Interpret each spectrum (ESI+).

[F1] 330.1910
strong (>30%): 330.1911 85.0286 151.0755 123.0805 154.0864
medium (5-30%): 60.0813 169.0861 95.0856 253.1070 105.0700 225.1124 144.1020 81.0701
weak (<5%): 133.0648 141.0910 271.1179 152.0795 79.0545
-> CAR 9:2;O2, C16H27NO6, [M+H]+; acylcarnitine by its class-specific fragments. Only the carbons, unsaturation and extra oxygens of the chain are known. RT 2.0 min.
Fragment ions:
  60.0813 C3H10N+
  81.0701 C6H9+
  85.0286 C4H5O2+
  95.0856 C7H11+
  105.0700 C8H9+
  123.0805 C8H11O+
  133.0648 C9H9O+ (C7H19NO5 lost)
  141.0910 C8H13O2+ (C8H15NO4 lost)
  144.1020 C7H14NO2+ (C9H14O4 lost)
  151.0755 C9H11O2+ (C7H17NO4 lost)
  154.0864 C8H12NO2+ (C8H16O4 lost)
  169.0861 C9H13O3+ (C7H15NO3 lost)
  225.1124 C12H17O4+ (C4H11NO2 lost)
  253.1070 C13H17O5+ (C3H11NO lost)
  330.1911 C16H28NO6+ (precursor)

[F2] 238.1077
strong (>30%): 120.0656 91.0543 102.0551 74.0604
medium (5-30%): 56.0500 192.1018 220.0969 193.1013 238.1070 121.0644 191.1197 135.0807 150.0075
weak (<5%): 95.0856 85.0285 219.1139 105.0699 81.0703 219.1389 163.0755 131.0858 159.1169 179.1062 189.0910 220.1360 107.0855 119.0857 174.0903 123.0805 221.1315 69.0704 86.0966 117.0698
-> Level 3: C12H15NO4 | [M+H]+ | CC(O)C(NC(=O)Cc1ccccc1)C(=O)O or isomer. RT 2.0 min.
Fragment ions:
  56.0500 C3H6N+ (C9H10O4 lost)
  74.0604 C3H8NO+ (C9H8O3 lost)
  91.0543 C7H7+ (C5H9NO4 lost)
  102.0551 C4H8NO2+ (C8H8O2 lost)
  120.0656 C4H10NO3+ (C8H6O lost)
  192.1018 C11H14NO2+ (CH2O2 lost)
  220.0969 C12H14NO3+ (H2O lost)
  238.1070 C12H16NO4+ (precursor)

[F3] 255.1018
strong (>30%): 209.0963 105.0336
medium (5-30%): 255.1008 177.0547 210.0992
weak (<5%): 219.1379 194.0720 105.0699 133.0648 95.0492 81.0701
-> [M+H]+ of C16H14O3. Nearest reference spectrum Ketoprofen, CC(C(=O)O)c1cccc(C(=O)c2ccccc2)c1; the fit is partial, so an isomer is as likely. RT 2.1 min.
Fragment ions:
  105.0336 C7H5O+ (C9H10O2 lost)
  177.0547 C10H9O3+ (C6H6 lost)
  209.0963 C15H13O+ (CH2O2 lost)
  255.1008 C16H15O3+ (precursor)

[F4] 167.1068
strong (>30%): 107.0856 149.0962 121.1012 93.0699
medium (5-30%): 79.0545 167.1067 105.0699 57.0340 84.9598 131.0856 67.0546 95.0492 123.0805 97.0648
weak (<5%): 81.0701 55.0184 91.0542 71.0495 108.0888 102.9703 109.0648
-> Composition C10H15O2+; not identified further. Confidence 1.00. RT 2.1 min.
Fragment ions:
  55.0184 C3H3O+ (C7H12O lost)
  57.0340 C3H5O+ (C7H10O lost)
  67.0546 C5H7+ (C5H8O2 lost)
  79.0545 C6H7+ (C4H8O2 lost)
  81.0701 C6H9+ (C4H6O2 lost)
  93.0699 C7H9+ (C3H6O2 lost)
  95.0492 C6H7O+ (C4H8O lost)
  97.0648 C6H9O+ (C4H6O lost)
  105.0699 C8H9+ (C2H6O2 lost)
  107.0856 C8H11+ (C2H4O2 lost)
  121.1012 C9H13+ (CH2O2 lost)
  123.0805 C8H11O+ (C2H4O lost)
  131.0856 C10H11+ (2 H2O lost)
  149.0962 C10H13O+ (H2O lost)
  167.1067 C10H15O2+ (precursor)

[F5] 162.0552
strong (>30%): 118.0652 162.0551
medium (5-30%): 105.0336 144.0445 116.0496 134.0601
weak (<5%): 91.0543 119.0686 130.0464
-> Putatively Indole-3-carboxylic acid (C9H7NO2, [M+H]+): O=C(O)c1c[nH]c2ccccc12. Class: Organoheterocyclic compounds > Indoles and derivatives. RT 2.2 min.
Fragment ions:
  91.0543 C7H7+ (C2HNO2 lost)
  116.0496 C8H6N+ (CH2O2 lost)
  118.0652 C8H8N+ (CO2 lost)
  134.0601 C8H8NO+ (CO lost)
  144.0445 C9H6NO+ (H2O lost)
  162.0551 C9H8NO2+ (precursor)

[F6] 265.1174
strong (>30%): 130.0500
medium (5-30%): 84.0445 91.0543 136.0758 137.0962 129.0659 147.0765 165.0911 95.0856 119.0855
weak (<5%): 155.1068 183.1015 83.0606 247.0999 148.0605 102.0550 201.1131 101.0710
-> Putatively Phenylacetylglutamine (C13H16N2O4, [M+H]+): NC(=O)CCC(NC(=O)Cc1ccccc1)C(=O)O. RT 2.2 min.
Fragment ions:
  83.0606 C4H7N2+ (C9H10O4 lost)
  84.0445 C4H6NO+ (C9H11NO3 lost)
  91.0543 C7H7+ benzyl/tropylium
  101.0710 C4H9N2O+ (C9H8O3 lost)
  102.0550 C4H8NO2+ (C9H9NO2 lost)
  129.0659 C5H9N2O2+ (C8H8O2 lost)
  130.0500 C5H8NO3+ (*C(CCC(N)=O)C(=O)O)
  136.0758 C8H10NO+ (*NC(=O)Cc1ccccc1)
  147.0765 C5H11N2O3+ (*NC(CCC(N)=O)C(=O)O)

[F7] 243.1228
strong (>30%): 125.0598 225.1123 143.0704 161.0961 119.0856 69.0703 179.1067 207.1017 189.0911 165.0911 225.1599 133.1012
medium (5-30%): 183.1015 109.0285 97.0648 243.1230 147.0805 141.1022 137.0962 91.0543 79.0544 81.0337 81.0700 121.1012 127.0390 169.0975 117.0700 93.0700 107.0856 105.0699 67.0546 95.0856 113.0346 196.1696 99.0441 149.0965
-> Composition C12H19O5+; not identified further. Confidence 1.00. RT 2.2 min.
Fragment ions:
  67.0546 C5H7+ (C7H12O5 lost)
  69.0703 C5H9+ (C7H10O5 lost)
  79.0544 C6H7+ (C6H12O5 lost)
  81.0337 C5H5O+ (C7H14O4 lost)
  81.0700 C6H9+ (C6H10O5 lost)
  91.0543 C7H7+ (C5H12O5 lost)
  93.0700 C7H9+ (C5H10O5 lost)
  95.0856 C7H11+ (C5H8O5 lost)
  97.0648 C6H9O+ (C6H10O4 lost)
  99.0441 C5H7O2+ (C7H12O3 lost)
  105.0699 C8H9+ (C4H10O5 lost)
  107.0856 C8H11+ (C4H8O5 lost)
  109.0285 C6H5O2+ (C6H14O3 lost)
  117.0700 C9H9+ (C3H10O5 lost)
  119.0856 C9H11+ (C3H8O5 lost)
  121.1012 C9H13+ (C3H6O5 lost)
  125.0598 C7H9O2+ (C5H10O3 lost)
  127.0390 C6H7O3+ (C6H12O2 lost)
  133.1012 C10H13+ (C2H6O5 lost)
  137.0962 C9H13O+ (C3H6O4 lost)
  143.0704 C7H11O3+ (C5H8O2 lost)
  147.0805 C10H11O+ (C2H8O4 lost)
  149.0965 C10H13O+ (C2H6O4 lost)
  161.0961 C11H13O+ (CH6O4 lost)
  165.0911 C10H13O2+ (C2H6O3 lost)
  179.1067 C11H15O2+ (CH2O2 + H2O lost)
  183.1015 C10H15O3+ (C2H4O2 lost)
  189.0911 C12H13O2+ (3 H2O lost)
  207.1017 C12H15O3+ (2 H2O lost)
  225.1123 C12H17O4+ (H2O lost)
  243.1230 C12H19O5+ (precursor)

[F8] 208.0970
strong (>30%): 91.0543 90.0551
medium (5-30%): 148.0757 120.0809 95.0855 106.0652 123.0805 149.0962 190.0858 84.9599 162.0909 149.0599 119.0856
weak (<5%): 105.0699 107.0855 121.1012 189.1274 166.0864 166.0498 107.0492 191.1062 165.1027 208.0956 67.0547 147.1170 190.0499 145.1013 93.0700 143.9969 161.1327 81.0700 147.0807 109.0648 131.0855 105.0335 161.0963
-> Ion C11H14NO3+, likely [M+H]+ of C11H13NO3; structure open. Confidence 0.97. RT 2.2 min.
Fragment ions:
  90.0551 C3H8NO2+ (C8H6O lost)
  91.0543 C7H7+ (C4H7NO3 lost)
  95.0855 C7H11+ (C4H3NO3 lost)
  105.0699 C8H9+ (C3H5NO3 lost)
  106.0652 C7H8N+ (C4H6O3 lost)
  107.0492 C7H7O+ (C4H7NO2 lost)
  107.0855 C8H11+ (C3H3NO3 lost)
  119.0856 C9H11+ (C2H3NO3 lost)
  120.0809 C8H10N+ (C3H4O3 lost)
  121.1012 C9H13+ (C2HNO3 lost)
  123.0805 C8H11O+ (C3H3NO2 lost)
  148.0757 C9H10NO+ (C2H4O2 lost)
  149.0599 C9H9O2+ (C2H5NO lost)
  149.0962 C10H13O+ (CHNO2 lost)
  162.0909 C10H12NO+ (CH2O2 lost)
  166.0498 C8H8NO3+ (C3H6 lost)
  166.0864 C9H12NO2+ (C2H2O lost)
  190.0858 C11H12NO2+ (H2O lost)
  208.0956 C11H14NO3+ (precursor)
Ranked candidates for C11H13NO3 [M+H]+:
  phenylacetylalanine, CC(NC(=O)Cc1ccccc1)C(=O)O: 20%
  none of these: 80%

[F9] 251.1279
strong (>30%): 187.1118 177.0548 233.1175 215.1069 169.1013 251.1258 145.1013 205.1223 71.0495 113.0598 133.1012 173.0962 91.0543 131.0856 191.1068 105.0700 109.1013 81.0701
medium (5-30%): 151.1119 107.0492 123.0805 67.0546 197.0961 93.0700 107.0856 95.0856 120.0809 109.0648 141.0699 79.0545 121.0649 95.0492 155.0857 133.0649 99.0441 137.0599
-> The ion is best explained as C14H19O4+. RT 2.3 min.
Fragment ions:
  67.0546 C5H7+ (C9H12O4 lost)
  71.0495 C4H7O+ (C10H12O3 lost)
  79.0545 C6H7+ (C8H12O4 lost)
  81.0701 C6H9+ (C8H10O4 lost)
  91.0543 C7H7+ (C7H12O4 lost)
  93.0700 C7H9+ (C7H10O4 lost)
  95.0492 C6H7O+ (C8H12O3 lost)
  95.0856 C7H11+ (C7H8O4 lost)
  99.0441 C5H7O2+ (C9H12O2 lost)
  105.0700 C8H9+ (C6H10O4 lost)
  107.0492 C7H7O+ (C7H12O3 lost)
  107.0856 C8H11+ (C6H8O4 lost)
  109.0648 C7H9O+ (C7H10O3 lost)
  109.1013 C8H13+ (C6H6O4 lost)
  113.0598 C6H9O2+ (C8H10O2 lost)
  121.0649 C8H9O+ (C6H10O3 lost)
  123.0805 C8H11O+ (C6H8O3 lost)
  131.0856 C10H11+ (C4H8O4 lost)
  133.0649 C9H9O+ (C5H10O3 lost)
  133.1012 C10H13+ (C4H6O4 lost)
  137.0599 C8H9O2+ (C6H10O2 lost)
  141.0699 C11H9+ (C3H10O4 lost)
  145.1013 C11H13+ (C3H6O4 lost)
  151.1119 C10H15O+ (C4H4O3 lost)
  155.0857 C12H11+ (C2H8O4 lost)
  169.1013 C13H13+ (CH6O4 lost)
  173.0962 C12H13O+ (C2H6O3 lost)
  177.0548 C10H9O3+ (C4H10O lost)
  187.1118 C13H15O+ (CH2O2 + H2O lost)
  191.1068 C12H15O2+ (C2H4O2 lost)
  197.0961 C14H13O+ (3 H2O lost)
  205.1223 C13H17O2+ (CH2O2 lost)
  215.1069 C14H15O2+ (2 H2O lost)
  233.1175 C14H17O3+ (H2O lost)
  251.1258 C14H19O4+ (precursor)

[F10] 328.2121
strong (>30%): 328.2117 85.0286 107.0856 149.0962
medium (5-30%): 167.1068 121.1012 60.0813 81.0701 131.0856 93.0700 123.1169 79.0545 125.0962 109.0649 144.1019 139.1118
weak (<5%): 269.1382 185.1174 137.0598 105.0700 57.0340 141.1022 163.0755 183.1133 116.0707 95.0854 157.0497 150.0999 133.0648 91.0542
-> Fragments are those of a acylcarnitine. Mass fits CAR 10:2;O, C17H29NO5, as [M+H]+. RT 2.3 min.
Fragment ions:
  57.0340 C3H5O+
  60.0813 C3H10N+
  79.0545 C6H7+
  81.0701 C6H9+
  85.0286 C4H5O2+
  93.0700 C7H9+
  105.0700 C8H9+
  107.0856 C8H11+
  109.0649 C7H9O+
  121.1012 C9H13+
  123.1169 C9H15+
  125.0962 C8H13O+
  131.0856 C10H11+ (C7H19NO5 lost)
  137.0598 C8H9O2+ (C9H21NO3 lost)
  139.1118 C9H15O+ (C8H15NO4 lost)
  144.1019 C7H14NO2+ (C10H16O3 lost)
  149.0962 C10H13O+ (C7H17NO4 lost)
  163.0755 C10H11O2+ (C7H19NO3 lost)
  167.1068 C10H15O2+ (C7H15NO3 lost)
  185.1174 C10H17O3+ (C7H13NO2 lost)
  269.1382 C14H21O5+ (C3H9N lost)
  328.2117 C17H30NO5+ (precursor)

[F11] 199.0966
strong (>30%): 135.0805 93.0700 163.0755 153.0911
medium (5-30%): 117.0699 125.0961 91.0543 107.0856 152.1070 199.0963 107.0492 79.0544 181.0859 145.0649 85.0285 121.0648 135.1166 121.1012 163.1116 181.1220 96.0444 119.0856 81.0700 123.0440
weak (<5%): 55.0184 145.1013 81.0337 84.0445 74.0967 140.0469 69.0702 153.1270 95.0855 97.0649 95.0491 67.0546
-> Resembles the [M+H]+ spectrum of Alyxialactone (CC1C(O)CC2C(CO)C(=O)OCC12, m/z 201.1121); the precursor differs by -H2. (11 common, 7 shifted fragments) Likely C10H14O4, observed as [M+H]+. The scaffold is a hypothesis. RT 2.3 min.
Fragment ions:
  79.0544 C6H7+ (C4H8O4 lost)
  81.0700 C6H9+ (C4H6O4 lost)
  91.0543 C7H7+ (C3H8O4 lost)
  93.0700 C7H9+ (C3H6O4 lost)
  95.0855 C7H11+ (C3H4O4 lost)
  107.0492 C7H7O+ (C3H8O3 lost)
  107.0856 C8H11+ (C2H4O4 lost)
  117.0699 C9H9+ (CH6O4 lost)
  119.0856 C9H11+ (CH4O4 lost)
  121.0648 C8H9O+ (C2H6O3 lost)
  121.1012 C9H13+ (CH2O4 lost)
  125.0961 C8H13O+ (C2H2O3 lost)
  135.0805 C9H11O+ (CH2O2 + H2O lost)
  145.0649 C10H9O+ (3 H2O lost)
  153.0911 C9H13O2+ (CH2O2 lost)
  163.0755 C10H11O2+ (2 H2O lost)
  181.0859 C10H13O3+ (H2O lost)
  199.0963 C10H15O4+ (precursor)

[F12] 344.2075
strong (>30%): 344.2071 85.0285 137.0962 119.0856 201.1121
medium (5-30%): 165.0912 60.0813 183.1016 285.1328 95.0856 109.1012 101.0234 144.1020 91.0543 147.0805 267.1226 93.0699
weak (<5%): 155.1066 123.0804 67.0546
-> Fragments are those of a acylcarnitine. Mass fits CAR 10:2;O2, C17H29NO6, as [M+H]+. RT 2.4 min.
Fragment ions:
  60.0813 C3H10N+
  85.0285 C4H5O2+
  91.0543 C7H7+
  93.0699 C7H9+
  95.0856 C7H11+
  101.0234 C4H5O3+
  109.1012 C8H13+
  119.0856 C9H11+
  137.0962 C9H13O+
  144.1020 C7H14NO2+
  147.0805 C10H11O+ (C7H19NO5 lost)
  165.0912 C10H13O2+ (C7H17NO4 lost)
  183.1016 C10H15O3+ (C7H15NO3 lost)
  201.1121 C10H17O4+ (C7H13NO2 lost)
  267.1226 C14H19O5+ (C3H11NO lost)
  285.1328 C14H21O6+ (C3H9N lost)
  344.2071 C17H30NO6+ (precursor)

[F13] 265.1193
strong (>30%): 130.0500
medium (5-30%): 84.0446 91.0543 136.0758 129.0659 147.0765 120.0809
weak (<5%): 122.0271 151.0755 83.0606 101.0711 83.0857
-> Putatively Phenylacetylglutamine (C13H16N2O4, [M+H]+): NC(=O)CCC(NC(=O)Cc1ccccc1)C(=O)O. Class: Organic acids and derivatives > Carboxylic acids and derivatives. RT 2.4 min.
Fragment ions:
  83.0606 C4H7N2+ (C9H10O4 lost)
  84.0446 C4H6NO+ (C9H11NO3 lost)
  91.0543 C7H7+ benzyl/tropylium
  101.0711 C4H9N2O+ (C9H8O3 lost)
  129.0659 C5H9N2O2+ (C8H8O2 lost)
  130.0500 C5H8NO3+ (*C(CCC(N)=O)C(=O)O)
  136.0758 C8H10NO+ (*NC(=O)Cc1ccccc1)
  147.0765 C5H11N2O3+ (*NC(CCC(N)=O)C(=O)O)

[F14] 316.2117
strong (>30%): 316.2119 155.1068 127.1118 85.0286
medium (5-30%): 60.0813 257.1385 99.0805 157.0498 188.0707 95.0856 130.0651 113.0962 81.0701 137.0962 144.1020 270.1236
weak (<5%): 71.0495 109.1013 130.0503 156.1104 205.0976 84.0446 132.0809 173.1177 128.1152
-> acylcarnitine; CAR 9:1;O; C16H29NO5; [M+H]+. RT 2.4 min.
Fragment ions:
  60.0813 C3H10N+
  71.0495 C4H7O+
  81.0701 C6H9+
  84.0446 C4H6NO+
  85.0286 C4H5O2+
  95.0856 C7H11+
  99.0805 C6H11O+
  109.1013 C8H13+
  113.0962 C7H13O+
  127.1118 C8H15O+ (C8H15NO4 lost)
  130.0503 C5H8NO3+ (C11H22O2 lost)
  130.0651 C9H8N+ (C7H22O5 lost)
  132.0809 C9H10N+ (C7H20O5 lost)
  137.0962 C9H13O+ (C7H17NO4 lost)
  144.1020 C7H14NO2+ (C9H16O3 lost)
  155.1068 C9H15O2+ (C7H15NO3 lost)
  157.0498 C7H9O4+ (C9H21NO lost)
  257.1385 C13H21O5+ (C3H9N lost)
  316.2119 C16H30NO5+ (precursor)

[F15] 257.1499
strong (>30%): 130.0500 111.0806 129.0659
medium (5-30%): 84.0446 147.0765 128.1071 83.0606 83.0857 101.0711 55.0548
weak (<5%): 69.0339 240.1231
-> Ion C12H21N2O4+, likely [M+H]+ of C12H20N2O4; structure open. Likely class: Carboxylic acids and derivatives. Confidence 0.74. RT 2.4 min.
Fragment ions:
  55.0548 C4H7+
  69.0339 C4H5O+ (C8H16N2O3 lost)
  83.0606 C4H7N2+ (C8H14O4 lost)
  83.0857 C6H11+ (C6H10N2O4 lost)
  84.0446 C4H6NO+ (C8H15NO3 lost)
  101.0711 C4H9N2O+ (C8H12O3 lost)
  111.0806 C7H11O+ (C5H10N2O3 lost)
  128.1071 C7H14NO+ (C5H7NO3 lost)
  129.0659 C5H9N2O2+ (C7H12O2 lost)
  130.0500 C5H8NO3+ (C7H13NO lost)
  147.0765 C5H11N2O3+ (C7H10O lost)
Ranked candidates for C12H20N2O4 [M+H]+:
  N(2)-[(2E)-3-methylhex-2-enoyl]-glutamine, CCCC(C)=CC(=O)NC(CCC(N)=O)C(=O)O: 17%
  5-amino-2-(hept-2-enoylamino)-5-oxopentanoic acid, CCCCC=CC(=O)NC(CCC(N)=O)C(=O)O (in silico): 6%
  none of these: 77%

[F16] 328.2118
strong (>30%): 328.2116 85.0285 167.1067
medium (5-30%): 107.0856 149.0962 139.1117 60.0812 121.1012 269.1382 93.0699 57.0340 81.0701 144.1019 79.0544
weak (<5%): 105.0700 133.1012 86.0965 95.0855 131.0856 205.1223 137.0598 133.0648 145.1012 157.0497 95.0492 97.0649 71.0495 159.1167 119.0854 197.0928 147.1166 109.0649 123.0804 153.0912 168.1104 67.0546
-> acylcarnitine; CAR 10:2;O; C17H29NO5; [M+H]+. RT 2.5 min.
Fragment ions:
  57.0340 C3H5O+
  60.0812 C3H10N+
  71.0495 C4H7O+
  79.0544 C6H7+
  81.0701 C6H9+
  85.0285 C4H5O2+
  86.0965 C5H12N+
  93.0699 C7H9+
  95.0492 C6H7O+
  95.0855 C7H11+
  97.0649 C6H9O+
  105.0700 C8H9+
  107.0856 C8H11+
  119.0854 C9H11+
  121.1012 C9H13+
  131.0856 C10H11+ (C7H19NO5 lost)
  133.0648 C9H9O+ (C8H21NO4 lost)
  133.1012 C10H13+ (C7H17NO5 lost)
  137.0598 C8H9O2+ (C9H21NO3 lost)
  139.1117 C9H15O+ (C8H15NO4 lost)
  144.1019 C7H14NO2+ (C10H16O3 lost)
  145.1012 C11H13+ (C6H17NO5 lost)
  149.0962 C10H13O+ (C7H17NO4 lost)
  157.0497 C7H9O4+ (C10H21NO lost)
  159.1167 C12H15+ (C5H15NO5 lost)
  167.1067 C10H15O2+ (C7H15NO3 lost)
  269.1382 C14H21O5+ (C3H9N lost)
  328.2116 C17H30NO5+ (precursor)

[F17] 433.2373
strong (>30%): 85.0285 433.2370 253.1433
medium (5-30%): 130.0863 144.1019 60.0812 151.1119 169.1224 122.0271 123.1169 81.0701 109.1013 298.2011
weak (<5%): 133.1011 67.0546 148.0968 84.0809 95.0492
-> Ion C20H37N2O6S+, likely [M+H]+ of C20H36N2O6S; structure open. Confidence 0.93. RT 2.6 min.
Fragment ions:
  60.0812 C3H10N+
  81.0701 C6H9+
  85.0285 C4H5O2+
  109.1013 C8H13+
  122.0271 C3H8NO2S+
  123.1169 C9H15+
  130.0863 C6H12NO2+
  133.1011 C10H13+
  144.1019 C7H14NO2+
  151.1119 C10H15O+
  169.1224 C10H17O2+
  253.1433 C14H21O4+ (C6H16N2O2S lost)
  298.2011 C16H28NO4+ (C4H9NO2S lost)
  433.2370 C20H37N2O6S+ (precursor)
Ranked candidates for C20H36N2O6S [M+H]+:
  CCCCCC=CC(CC(=O)OC(CC(=O)[O-])C[N+](C)(C)C)SCC(N)C(=O)O (in silico): 14%
  CCCCCC=CC(CC(=O)OC(CCC(=O)[O-])[N+](C)(C)C)SCC(N)C(=O)O (in silico): 3%
  none of these: 83%

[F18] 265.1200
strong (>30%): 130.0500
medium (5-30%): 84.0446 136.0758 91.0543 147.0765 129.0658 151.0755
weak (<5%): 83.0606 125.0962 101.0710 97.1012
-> Phenylacetylglutamine, NC(=O)CCC(NC(=O)Cc1ccccc1)C(=O)O; C13H16N2O4, [M+H]+. No standard was run. Confidence 0.96. RT 2.6 min.
Fragment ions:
  83.0606 C4H7N2+ (C9H10O4 lost)
  84.0446 C4H6NO+ (C9H11NO3 lost)
  91.0543 C7H7+ benzyl/tropylium
  129.0658 C5H9N2O2+ (C8H8O2 lost)
  130.0500 C5H8NO3+ (*C(CCC(N)=O)C(=O)O)
  136.0758 C8H10NO+ (*NC(=O)Cc1ccccc1)
  147.0765 C5H11N2O3+ (*NC(CCC(N)=O)C(=O)O)
  151.0755 C9H11O2+ (C4H6N2O2 lost)
Ranked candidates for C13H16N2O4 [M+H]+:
  Phenylacetylglutamine, NC(=O)CCC(NC(=O)Cc1ccccc1)C(=O)O: 96%
  none of these: 4%

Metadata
Organism: Homo sapiens
Mass spectrometer: Q Exactive
Clinical group: healthy
Extract: methanol
Material: urine
Method: C18 positive ESI, Q Exactive
Title: Amerindians UrbanizationGradient
